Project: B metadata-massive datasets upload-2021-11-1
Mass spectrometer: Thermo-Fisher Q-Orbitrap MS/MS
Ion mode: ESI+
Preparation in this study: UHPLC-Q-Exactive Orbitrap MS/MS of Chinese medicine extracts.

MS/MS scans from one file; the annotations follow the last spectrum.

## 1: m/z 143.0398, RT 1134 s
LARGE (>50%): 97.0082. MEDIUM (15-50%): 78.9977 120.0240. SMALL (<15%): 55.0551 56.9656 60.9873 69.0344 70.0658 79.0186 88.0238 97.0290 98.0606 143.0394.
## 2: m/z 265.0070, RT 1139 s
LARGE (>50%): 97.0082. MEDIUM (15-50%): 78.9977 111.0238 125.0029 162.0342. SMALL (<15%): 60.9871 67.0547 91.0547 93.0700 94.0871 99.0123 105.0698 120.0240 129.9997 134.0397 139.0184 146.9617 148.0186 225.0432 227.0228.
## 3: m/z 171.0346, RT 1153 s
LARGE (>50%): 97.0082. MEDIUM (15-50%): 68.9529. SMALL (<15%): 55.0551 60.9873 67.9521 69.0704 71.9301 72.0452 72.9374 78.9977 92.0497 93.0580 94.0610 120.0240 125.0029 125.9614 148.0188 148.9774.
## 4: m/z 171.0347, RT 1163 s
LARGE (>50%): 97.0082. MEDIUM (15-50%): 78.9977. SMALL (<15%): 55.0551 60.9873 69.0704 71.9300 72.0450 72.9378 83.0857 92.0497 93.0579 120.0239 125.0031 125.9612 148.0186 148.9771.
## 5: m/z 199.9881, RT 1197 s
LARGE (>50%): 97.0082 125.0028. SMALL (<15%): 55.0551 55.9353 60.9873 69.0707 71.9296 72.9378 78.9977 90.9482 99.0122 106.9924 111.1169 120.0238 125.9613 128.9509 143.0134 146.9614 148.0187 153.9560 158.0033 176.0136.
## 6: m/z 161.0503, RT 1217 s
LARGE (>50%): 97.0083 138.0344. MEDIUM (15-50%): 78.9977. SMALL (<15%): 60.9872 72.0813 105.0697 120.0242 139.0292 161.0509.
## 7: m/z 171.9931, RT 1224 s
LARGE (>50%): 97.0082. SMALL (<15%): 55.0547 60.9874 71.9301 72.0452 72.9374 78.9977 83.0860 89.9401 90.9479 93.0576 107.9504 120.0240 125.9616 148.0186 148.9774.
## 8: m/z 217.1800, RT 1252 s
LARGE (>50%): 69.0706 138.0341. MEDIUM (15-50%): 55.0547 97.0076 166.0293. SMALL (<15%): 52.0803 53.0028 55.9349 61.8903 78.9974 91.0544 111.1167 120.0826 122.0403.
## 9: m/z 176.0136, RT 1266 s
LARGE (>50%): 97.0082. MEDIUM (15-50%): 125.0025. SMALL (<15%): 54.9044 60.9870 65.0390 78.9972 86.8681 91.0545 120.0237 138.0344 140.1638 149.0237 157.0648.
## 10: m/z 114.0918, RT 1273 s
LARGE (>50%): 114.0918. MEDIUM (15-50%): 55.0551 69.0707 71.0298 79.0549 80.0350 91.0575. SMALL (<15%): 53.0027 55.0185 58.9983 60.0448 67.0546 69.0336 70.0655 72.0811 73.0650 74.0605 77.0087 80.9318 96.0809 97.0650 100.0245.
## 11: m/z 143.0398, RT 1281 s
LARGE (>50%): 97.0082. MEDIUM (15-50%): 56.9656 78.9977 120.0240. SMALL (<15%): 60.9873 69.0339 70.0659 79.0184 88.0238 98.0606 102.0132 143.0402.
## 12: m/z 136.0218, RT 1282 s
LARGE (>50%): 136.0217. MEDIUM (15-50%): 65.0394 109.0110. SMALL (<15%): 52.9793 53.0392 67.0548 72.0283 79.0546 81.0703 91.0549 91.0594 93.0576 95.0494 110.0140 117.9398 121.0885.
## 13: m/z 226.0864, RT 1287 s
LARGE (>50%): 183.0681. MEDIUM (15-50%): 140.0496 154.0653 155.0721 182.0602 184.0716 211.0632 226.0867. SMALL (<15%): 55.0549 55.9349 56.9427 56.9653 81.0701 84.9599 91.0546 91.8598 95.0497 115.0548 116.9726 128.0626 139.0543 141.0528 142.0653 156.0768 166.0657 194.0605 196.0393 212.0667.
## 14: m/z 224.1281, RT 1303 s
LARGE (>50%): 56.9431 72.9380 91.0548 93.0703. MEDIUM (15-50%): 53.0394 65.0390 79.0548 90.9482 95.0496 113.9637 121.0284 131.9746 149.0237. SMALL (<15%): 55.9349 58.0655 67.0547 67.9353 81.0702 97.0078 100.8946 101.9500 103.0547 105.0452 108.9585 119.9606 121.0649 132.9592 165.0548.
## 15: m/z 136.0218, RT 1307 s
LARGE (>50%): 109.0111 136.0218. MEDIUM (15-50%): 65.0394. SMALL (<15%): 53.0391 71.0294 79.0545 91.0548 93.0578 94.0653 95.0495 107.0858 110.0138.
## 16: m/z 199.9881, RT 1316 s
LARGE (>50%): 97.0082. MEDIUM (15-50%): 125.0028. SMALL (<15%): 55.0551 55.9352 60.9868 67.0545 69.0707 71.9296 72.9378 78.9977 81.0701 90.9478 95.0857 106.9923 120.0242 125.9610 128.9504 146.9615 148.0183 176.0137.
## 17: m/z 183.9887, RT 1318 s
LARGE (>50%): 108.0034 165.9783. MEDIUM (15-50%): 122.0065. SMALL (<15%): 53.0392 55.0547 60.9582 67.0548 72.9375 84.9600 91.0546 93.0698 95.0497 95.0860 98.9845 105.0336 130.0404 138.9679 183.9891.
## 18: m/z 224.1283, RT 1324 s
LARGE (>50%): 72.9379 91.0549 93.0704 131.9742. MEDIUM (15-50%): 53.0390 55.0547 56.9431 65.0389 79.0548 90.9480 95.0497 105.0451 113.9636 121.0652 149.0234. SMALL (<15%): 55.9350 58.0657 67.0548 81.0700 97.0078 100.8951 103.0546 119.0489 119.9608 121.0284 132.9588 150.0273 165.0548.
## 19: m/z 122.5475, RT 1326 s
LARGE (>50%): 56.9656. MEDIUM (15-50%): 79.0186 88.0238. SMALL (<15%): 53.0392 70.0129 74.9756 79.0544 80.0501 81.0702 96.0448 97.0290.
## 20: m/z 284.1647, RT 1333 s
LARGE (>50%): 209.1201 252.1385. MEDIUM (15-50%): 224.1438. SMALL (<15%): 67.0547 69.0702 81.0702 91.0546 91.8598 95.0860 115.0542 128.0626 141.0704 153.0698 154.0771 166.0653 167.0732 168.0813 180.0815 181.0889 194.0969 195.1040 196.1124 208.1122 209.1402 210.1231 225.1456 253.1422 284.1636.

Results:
1 (143.0398): No annotation.
2 (265.0070): No confident match or formula.
3 (171.0346): Not annotated.
4 (171.0347): Unassigned.
5 (199.9881): Not annotated.
6 (161.0503): Unassigned.
7 (171.9931): No confident match or formula.
8 (217.1800): Likely formula C12H24O3 ([M+H]+, ion C12H25O3+). Estimated probability 0.95.
Peak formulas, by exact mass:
m/z 53.0028 C3HO+ loss of C9H24O2
m/z 55.0547 C4H7+ loss of C8H18O3
m/z 69.0706 C5H9+ loss of C7H16O3
m/z 91.0544 C7H7+ loss of C5H18O3
m/z 111.1167 C8H15+ loss of C4H10O3
Chance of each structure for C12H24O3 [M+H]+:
CC(C)C(=O)OCC(C)(C)C(O)C(C)C: 0.07
(1-hydroxy-2,2,4-trimethylpentan-3-yl) 2-methylpropanoate, CC(C)C(=O)OC(C(C)C)C(C)(C)CO: 0.04
none of these: 0.89
9 (176.0136): No confident match or formula.
10 (114.0918): Ion formula C6H12NO+; adduct and structure open.
Peak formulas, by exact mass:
m/z 53.0027 C3HO+ loss of C3H11N
m/z 55.0185 C3H3O+ loss of C3H9N
m/z 55.0551 C4H7+ loss of C2H5NO
m/z 60.0448 C2H6NO+ loss of C4H6
m/z 67.0546 C5H7+ loss of CH5NO
m/z 69.0336 C4H5O+ loss of C2H7N
m/z 69.0707 C5H9+ loss of CH3NO
m/z 70.0655 C4H8N+ loss of C2H4O
m/z 72.0811 C4H10N+ loss of C2H2O
m/z 73.0650 C4H9O+ loss of C2H3N
m/z 74.0605 C3H8NO+ loss of C3H4
m/z 79.0549 C6H7+ loss of H2O + NH3
m/z 96.0809 C6H10N+ loss of H2O
m/z 97.0650 C6H9O+ loss of NH3
m/z 114.0918 C6H12NO+ (precursor)
11 (143.0398): No annotation.
12 (136.0218): Ion formula C7H6NS+; adduct and structure open. Likely class: Benzothiazoles.
Peak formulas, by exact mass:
m/z 65.0394 C5H5+ loss of C2HNS
m/z 109.0110 C6H5S+ loss of HCN
m/z 136.0217 C7H6NS+ (precursor)
13 (226.0864): Ion formula C14H12NO2+; adduct and structure open. Estimated probability 1.00.
Peak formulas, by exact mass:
m/z 115.0548 C9H7+ loss of C5H5NO2
m/z 128.0626 C10H8+•
m/z 139.0543 C11H7+ loss of C3H5NO2
m/z 140.0496 C10H6N+ loss of C4H6O2
m/z 154.0653 C11H8N+ loss of C3H4O2
m/z 166.0657 C12H8N+ loss of C2H4O2
m/z 182.0602 C12H8NO+ loss of C2H4O
m/z 183.0681 C12H9NO+•
m/z 211.0632 C13H9NO2+•
m/z 226.0867 C14H12NO2+ (precursor)
14 (224.1281): Ion formula C12H18NO3+; adduct and structure open. Estimated probability 0.97.
Peak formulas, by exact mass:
m/z 53.0394 C4H5+ loss of C8H13NO3
m/z 58.0655 C3H8N+ loss of C9H10O3
m/z 65.0390 C5H5+ loss of C7H13NO3
m/z 67.0547 C5H7+ loss of C7H11NO3
m/z 79.0548 C6H7+ loss of C6H11NO3
m/z 81.0702 C6H9+ loss of C6H9NO3
m/z 91.0548 C7H7+ loss of C5H11NO3
m/z 93.0703 C7H9+ loss of C5H9NO3
m/z 95.0496 C6H7O+ loss of C6H11NO2
m/z 103.0547 C8H7+ loss of C4H11NO3
m/z 121.0284 C7H5O2+ loss of C5H13NO
m/z 121.0649 C8H9O+ loss of C4H9NO2
m/z 165.0548 C9H9O3+ loss of C3H9N
15 (136.0218): Ion formula C7H6NS+; adduct and structure open. Likely class: Benzothiazoles.
Peak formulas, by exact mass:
m/z 65.0394 C5H5+ loss of C2HNS
m/z 109.0111 C6H5S+ loss of HCN
m/z 136.0218 C7H6NS+ (precursor)
16 (199.9881): Unassigned.
17 (183.9887): Likely formula C7H5NOS2 ([M+H]+, ion C7H6NOS2+). Estimated probability 0.97.
Peak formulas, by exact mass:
m/z 53.0392 C4H5+ loss of C3HNOS2
m/z 105.0336 C7H5O+ loss of HNS2
m/z 108.0034 C6H4S+•
m/z 122.0065 C6H4NS+ loss of CH2OS
m/z 165.9783 C7H4NS2+ loss of H2O
m/z 183.9891 C7H6NOS2+ (precursor)
Chance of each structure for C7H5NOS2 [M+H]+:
2-hydroxysulfanyl-1,3-benzothiazole, OSc1nc2ccccc2s1: 0.35
N-(1,2-benzodithiol-3-ylidene)hydroxylamine, ON=c1ssc2ccccc12: 0.08
none of these: 0.57
18 (224.1283): Ion formula C12H18NO3+; adduct and structure open.
Peak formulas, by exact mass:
m/z 53.0390 C4H5+ loss of C8H13NO3
m/z 55.0547 C4H7+ loss of C8H11NO3
m/z 58.0657 C3H8N+ loss of C9H10O3
m/z 65.0389 C5H5+ loss of C7H13NO3
m/z 67.0548 C5H7+ loss of C7H11NO3
m/z 79.0548 C6H7+ loss of C6H11NO3
m/z 81.0700 C6H9+ loss of C6H9NO3
m/z 91.0549 C7H7+ loss of C5H11NO3
m/z 93.0704 C7H9+ loss of C5H9NO3
m/z 95.0497 C6H7O+ loss of C6H11NO2
m/z 103.0546 C8H7+ loss of C4H11NO3
m/z 119.0489 C8H7O+ loss of C4H11NO2
m/z 121.0284 C7H5O2+ loss of C5H13NO
m/z 121.0652 C8H9O+ loss of C4H9NO2
m/z 165.0548 C9H9O3+ loss of C3H9N
19 (122.5475): Not annotated.
20 (284.1647): Likely formula C18H21NO2 ([M+H]+, ion C18H22NO2+). Estimated probability 0.71.
Peak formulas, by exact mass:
m/z 141.0704 C11H9+ loss of C7H13NO2
m/z 166.0653 C12H8N+ loss of C6H14O2
m/z 168.0813 C12H10N+ loss of C6H12O2
m/z 180.0815 C13H10N+ loss of C5H12O2
m/z 194.0969 C14H12N+ loss of C4H10O2
m/z 208.1122 C15H14N+ loss of C3H8O2
m/z 209.1201 C15H15N+•
m/z 224.1438 C16H18N+ loss of C2H4O2
m/z 252.1385 C17H18NO+ loss of CH4O
m/z 284.1636 C18H22NO2+ (precursor)
